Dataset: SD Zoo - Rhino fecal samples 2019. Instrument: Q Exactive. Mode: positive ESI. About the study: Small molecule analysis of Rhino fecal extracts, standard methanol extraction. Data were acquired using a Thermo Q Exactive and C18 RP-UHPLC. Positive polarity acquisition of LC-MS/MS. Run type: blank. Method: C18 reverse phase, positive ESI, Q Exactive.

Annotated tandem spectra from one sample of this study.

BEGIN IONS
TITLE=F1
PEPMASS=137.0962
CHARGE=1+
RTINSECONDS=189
67.0547 12 C5H7+ loss of C4H6O
79.0547 4 C6H7+ loss of C3H6O
81.0704 8 C6H9+ loss of C3H4O
95.0493 6 C6H7O+ loss of C3H6
95.0856 22 C7H11+ loss of C2H2O
97.0646 4 C6H9O+ loss of C3H4
109.0652 8 C7H9O+ loss of C2H4
109.1013 17 C8H13+ loss of CO
119.0860 5 C9H11+ loss of H2O
122.0731 6 C8H10O+•
137.0964 100 C9H13O+ precursor
END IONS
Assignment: Ion formula C9H13O+; adduct and structure open.
Possible structures for C9H12O [M+H]+ (probability): 4-Ethyl-2-methylphenol, CCc1ccc(O)c(C)c1: 0.05; 2-Ethyl-6-methylphenol, CCc1cccc(C)c1O: 0.04; Cc1ccc(C(C)O)cc1: 0.04; 2-Ethyl-4-methylphenol, CCc1cc(C)ccc1O: 0.03; none of these: 0.84

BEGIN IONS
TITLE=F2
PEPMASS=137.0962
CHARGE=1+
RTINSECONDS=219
50.0598 4
67.0546 16 C5H7+ loss of C4H6O
81.0701 7 C6H9+ loss of C3H4O
95.0858 29 C7H11+ loss of C2H2O
109.1014 18 C8H13+ loss of CO
119.0856 7 C9H11+ loss of H2O
137.0965 100 C9H13O+ precursor
END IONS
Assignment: Ion formula C9H13O+; adduct and structure open.

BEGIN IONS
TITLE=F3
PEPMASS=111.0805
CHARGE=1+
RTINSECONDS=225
55.0549 14 C4H7+ loss of C3H4O
71.0492 6 C4H7O+ loss of C3H4
79.0542 5 C6H7+ loss of CH4O
81.0701 5 C6H9+ loss of CH2O
83.0859 8 C6H11+ loss of CO
93.0701 19 C7H9+ loss of H2O
111.0805 100 C7H11O+ precursor
END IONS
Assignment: Likely formula C7H10O ([M+H]+, ion C7H11O+).
Possible structures (probability): Cyclohexanecarboxylic acid, O=C(O)C1CCCCC1 as [M+H-H2O]+: 0.15; cyclohexylidenemethanone, O=C=C1CCCCC1 as [M+H]+: 0.11; none of these: 0.74

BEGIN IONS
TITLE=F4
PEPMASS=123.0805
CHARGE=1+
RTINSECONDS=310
62.9881 1
67.0547 2 C5H7+ loss of C3H4O
79.0543 1 C6H7+ loss of C2H4O
81.0702 8 C6H9+ loss of C2H2O
83.0606 3
95.0858 5 C7H11+ loss of CO
105.0701 2 C8H9+ loss of H2O
116.1462 1
123.0806 100 C8H11O+ precursor
END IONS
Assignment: Likely formula C8H10O ([M+H]+, ion C8H11O+). Likely class: Phenols.
Possible structures for C8H10O [M+H]+ (probability): 3,4-Xylenol, Cc1ccc(O)cc1C: 0.08; 2,6-Xylenol, Cc1cccc(C)c1O: 0.06; 4-Ethylphenol, CCc1ccc(O)cc1: 0.05; 2,4-dimethylphenol, Cc1ccc(O)c(C)c1: 0.04; 2,3-dimethylphenol, Cc1cccc(O)c1C: 0.04; none of these: 0.73

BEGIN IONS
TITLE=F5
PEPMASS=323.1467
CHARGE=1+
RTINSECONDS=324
91.8700 5
123.0416 6 C5H8NaO2+
145.9504 5
177.0891 6 C9H14NaO2+ loss of C6H10O4
179.8905 5
193.0831 8 C9H14NaO3+ loss of C6H10O3
209.0795 7 C9H14NaO4+ loss of C6H10O2
235.1310 13 C12H20NaO3+ loss of C3H4O3
265.1060 24 C12H18NaO5+ loss of C3H6O
268.2674 5
304.0187 5
323.1468 100 C15H24NaO6+ precursor
END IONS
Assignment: Likely formula C15H24O6 ([M+Na]+, ion C15H24NaO6+).
Possible structures for C15H24O6 [M+Na]+ (probability): C=CCOC1C(C2COC(C)(C)O2)OC2OC(C)(C)OC21: 0.06; C=CCC1(O)C(C2COC(C)(C)O2)OC2OC(C)(C)OC21: 0.06; C=CC1(O)C2OC(C)(C)OC2OC1(C)C1COC(C)(C)O1: 0.03; none of these: 0.85

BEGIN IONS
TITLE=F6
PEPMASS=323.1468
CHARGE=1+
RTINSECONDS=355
123.0418 13 C5H8NaO2+
145.0763 4
177.0888 5 C9H14NaO2+ loss of C6H10O4
179.0678 6 C8H12NaO3+ loss of C7H12O3
193.0832 9 C9H14NaO3+ loss of C6H10O3
209.0786 15 C9H14NaO4+ loss of C6H10O2
235.1314 15 C12H20NaO3+ loss of C3H4O3
237.1095 4 C11H18NaO4+ loss of C4H6O2
265.1044 26 C12H18NaO5+ loss of C3H6O
293.1545 4
323.1470 100 C15H24NaO6+ precursor
END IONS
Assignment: Likely formula C15H24O6 ([M+Na]+, ion C15H24NaO6+).

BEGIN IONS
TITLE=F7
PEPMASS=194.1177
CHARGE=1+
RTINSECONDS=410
58.0657 17 C3H8N+ loss of C8H8O2
84.9598 8
107.0494 3 C7H7O+ loss of C4H9NO
135.0442 55 C8H7O2+ loss of C3H9N
136.0475 2
138.0663 2
170.9729 3
188.9250 6
194.1178 100 C11H16NO2+ precursor
END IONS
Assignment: Ion formula C11H16NO2+; adduct and structure open.
Possible structures for C11H16NO2 [M]+ (probability): (4-carboxyphenyl)methyl-trimethylazanium, C[N+](C)(C)Cc1ccc(C(=O)O)cc1: 0.32; (3-carboxyphenyl)methyl-trimethylazanium, C[N+](C)(C)Cc1cccc(C(=O)O)c1: 0.05; none of these: 0.63

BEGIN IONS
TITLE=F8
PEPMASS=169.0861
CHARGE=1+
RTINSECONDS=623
69.0339 5 C4H5O+ loss of C5H8O2
79.0547 5 C6H7+ loss of C3H6O3
81.0701 39 C6H9+ loss of C3H4O3
95.0492 5 C6H7O+ loss of C3H6O2
95.0856 12 C7H11+ loss of C2H2O3
99.0804 5 C6H11O+ loss of C3H2O2
109.0650 100 C7H9O+ loss of C2H4O2
109.1013 6
111.0442 25 C6H7O2+ loss of C3H6O
117.9594 5
123.0806 57 C8H11O+ loss of CH2O2
123.1169 8
127.0755 17 C7H11O2+ loss of C2H2O
141.0907 5 C8H13O2+ loss of CO
151.0755 7 C9H11O2+ loss of H2O
169.0866 20 C9H13O3+ precursor
END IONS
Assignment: Likely formula C9H12O3 ([M+H]+, ion C9H13O3+).
Possible structures for C9H12O3 [M+H]+ (probability): 3-methyl-2-(3-oxobutyl)-2H-furan-5-one, CC(=O)CCC1OC(=O)C=C1C: 0.18; 3,5-dimethyl-5-(2-oxopropyl)furan-2-one, CC(=O)CC1(C)C=C(C)C(=O)O1: 0.14; CC(=O)CCC1=C(C)COC1=O (in silico): 0.07; CC(=O)CC1OC(=O)C(C)=C1C (in silico): 0.03; none of these: 0.58

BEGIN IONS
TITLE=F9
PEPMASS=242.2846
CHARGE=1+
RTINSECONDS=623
57.0705 16 C4H9+ loss of C12H27N
58.0735 1
71.0859 21 C5H11+ loss of C11H25N
107.1331 1
115.0757 1
130.1591 10 C8H20N+ loss of C8H16
142.0378 1
151.1285 1
226.0816 2
242.2845 100 C16H36N+ precursor
END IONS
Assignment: Ion formula C16H36N+; adduct and structure open. Likely class: Organonitrogen compounds.

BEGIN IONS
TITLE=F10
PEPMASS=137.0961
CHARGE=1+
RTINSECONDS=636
51.9468 1
55.0548 2
55.9349 13
57.0705 3 C4H9+ loss of C5H4O
67.0548 17 C5H7+ loss of C4H6O
69.0705 3 C5H9+ loss of C4H4O
72.9377 4
79.0548 2 C6H7+ loss of C3H6O
81.0702 17 C6H9+ loss of C3H4O
82.0032 2
90.9480 3
91.0545 3 C7H7+ loss of C2H6O
95.0494 4 C6H7O+ loss of C3H6
95.0604 2
95.0856 47 C7H11+ loss of C2H2O
96.0891 3
98.0929 2
109.0647 10 C7H9O+ loss of C2H4
109.0765 3
109.1013 20 C8H13+ loss of CO
110.1040 2
111.9689 2
119.0859 5 C9H11+ loss of H2O
122.0731 9 C8H10O+•
128.9508 15
137.0965 100 C9H13O+ precursor
END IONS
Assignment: Ion formula C9H13O+; adduct and structure open.

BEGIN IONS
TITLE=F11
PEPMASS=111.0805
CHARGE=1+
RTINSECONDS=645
53.0392 2 C4H5+ loss of C3H6O
55.0185 3 C3H3O+ loss of C4H8
55.0547 16 C4H7+ loss of C3H4O
57.0341 2 C3H5O+ loss of C4H6
57.0449 1
67.0548 5 C5H7+ loss of C2H4O
68.0500 2
68.0579 2
69.0340 2 C4H5O+ loss of C3H6
69.0450 5
69.0703 3 C5H9+ loss of C2H2O
70.0404 7
70.0654 3
71.0499 2 C4H7O+ loss of C3H4
79.0542 2 C6H7+ loss of CH4O
81.0702 3 C6H9+ loss of CH2O
83.0493 6 C5H7O+ loss of C2H4
83.0606 5
83.0858 7 C6H11+ loss of CO
84.0558 3
87.0044 7
91.0544 6
93.0450 3
93.0700 24 C7H9+ loss of H2O
95.0493 5 C6H7O+ loss of CH4
111.0806 100 C7H11O+ precursor
END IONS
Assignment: The ion is best explained as C7H11O+.

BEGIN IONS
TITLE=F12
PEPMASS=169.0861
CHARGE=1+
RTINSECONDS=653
52.8965 5
76.8834 5
81.0701 38 C6H9+ loss of C3H4O3
99.0443 6 C5H7O2+ loss of C4H6O
109.0650 100 C7H9O+ loss of C2H4O2
111.0442 26 C6H7O2+ loss of C3H6O
123.0806 56 C8H11O+ loss of CH2O2
127.0756 22 C7H11O2+ loss of C2H2O
169.0856 28 C9H13O3+ precursor
END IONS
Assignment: Likely formula C9H12O3 ([M+H]+, ion C9H13O3+).
Possible structures for C9H12O3 [M+H]+ (probability): 3-methyl-2-(3-oxobutyl)-2H-furan-5-one, CC(=O)CCC1OC(=O)C=C1C: 0.23; 3,5-dimethyl-5-(2-oxopropyl)furan-2-one, CC(=O)CC1(C)C=C(C)C(=O)O1: 0.10; CC(=O)CCC1=C(C)COC1=O (in silico): 0.05; none of these: 0.62

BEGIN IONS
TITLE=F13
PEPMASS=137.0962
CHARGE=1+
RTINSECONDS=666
61.9730 3
67.0548 15 C5H7+ loss of C4H6O
81.0701 11 C6H9+ loss of C3H4O
91.0544 3 C7H7+ loss of C2H6O
95.0856 25 C7H11+ loss of C2H2O
97.0648 4 C6H9O+ loss of C3H4
107.1309 3
109.0645 8 C7H9O+ loss of C2H4
109.1015 22 C8H13+ loss of CO
122.0726 7 C8H10O+•
137.0965 100 C9H13O+ precursor
END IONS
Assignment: Ion formula C9H13O+; adduct and structure open.

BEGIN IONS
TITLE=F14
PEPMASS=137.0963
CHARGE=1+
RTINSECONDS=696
67.0548 12 C5H7+ loss of C4H6O
81.0701 8 C6H9+ loss of C3H4O
95.0857 20 C7H11+ loss of C2H2O
109.1012 13 C8H13+ loss of CO
137.0965 100 C9H13O+ precursor
END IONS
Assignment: Ion formula C9H13O+; adduct and structure open.
Possible structures for C9H12O [M+H]+ (probability): 1-Phenyl-1-propanol, CCC(O)c1ccccc1: 0.23; 4-Isopropylphenol, CC(C)c1ccc(O)cc1: 0.03; 4-ethylbenzyl alcohol, CCc1ccc(CO)cc1: 0.03; none of these: 0.71

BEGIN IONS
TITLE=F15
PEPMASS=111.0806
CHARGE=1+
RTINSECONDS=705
55.0548 22 C4H7+ loss of C3H4O
83.0859 12 C6H11+ loss of CO
91.0544 10
93.0701 20 C7H9+ loss of H2O
95.0492 5 C6H7O+ loss of CH4
111.0806 100 C7H11O+ precursor
END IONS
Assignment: Likely formula C7H10O ([M+H]+, ion C7H11O+).
Possible structures for C7H10O [M+H]+ (probability): 4-methyl-2-methylidenecyclopentan-1-one, C=C1CC(C)CC1=O: 0.15; 2-methyl-3-propylidenecyclopropan-1-one, CCC=C1C(=O)C1C: 0.08; 1-(1,2-dimethylcycloprop-2-en-1-yl)ethanone, CC(=O)C1(C)C=C1C: 0.07; none of these: 0.70

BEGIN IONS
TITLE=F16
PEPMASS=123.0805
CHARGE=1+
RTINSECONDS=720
51.9255 1
67.0547 3 C5H7+ loss of C3H4O
79.0546 1 C6H7+ loss of C2H4O
81.0702 6 C6H9+ loss of C2H2O
83.0608 1
86.8704 1
95.0856 4 C7H11+ loss of CO
123.0805 100 C8H11O+ precursor
END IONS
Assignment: Likely formula C8H10O ([M+H]+, ion C8H11O+). Likely class: Phenols.
Possible structures for C8H10O [M+H]+ (probability): 3,4-Xylenol, Cc1ccc(O)cc1C: 0.08; 2,6-Xylenol, Cc1cccc(C)c1O: 0.06; 4-Ethylphenol, CCc1ccc(O)cc1: 0.05; 2,4-dimethylphenol, Cc1ccc(O)c(C)c1: 0.04; 2,3-dimethylphenol, Cc1cccc(O)c1C: 0.04; none of these: 0.73

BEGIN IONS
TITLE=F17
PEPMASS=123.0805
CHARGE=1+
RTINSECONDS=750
61.0648 1
63.9377 1
67.0547 5 C5H7+ loss of C3H4O
79.0545 2 C6H7+ loss of C2H4O
81.0701 5 C6H9+ loss of C2H2O
83.0607 1
95.0611 1
95.0857 6 C7H11+ loss of CO
123.0806 100 C8H11O+ precursor
END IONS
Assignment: Likely formula C8H10O ([M+H]+, ion C8H11O+). Likely class: Phenols.
Possible structures for C8H10O [M+H]+ (probability): 3,4-Xylenol, Cc1ccc(O)cc1C: 0.08; 2,6-Xylenol, Cc1cccc(C)c1O: 0.06; 4-Ethylphenol, CCc1ccc(O)cc1: 0.05; 2,4-dimethylphenol, Cc1ccc(O)c(C)c1: 0.04; 2,3-dimethylphenol, Cc1cccc(O)c1C: 0.04; none of these: 0.73

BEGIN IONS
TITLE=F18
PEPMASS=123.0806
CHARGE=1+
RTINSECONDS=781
67.0546 3 C5H7+ loss of C3H4O
79.0547 2 C6H7+ loss of C2H4O
81.0702 4 C6H9+ loss of C2H2O
83.0606 2
86.0501 1
95.0608 1
95.0856 4 C7H11+ loss of CO
96.0561 1
105.0700 1 C8H9+ loss of H2O
107.0606 1
123.0807 100 C8H11O+ precursor
END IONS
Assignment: Ion formula C8H11O+; adduct and structure open. Likely class: Phenols.
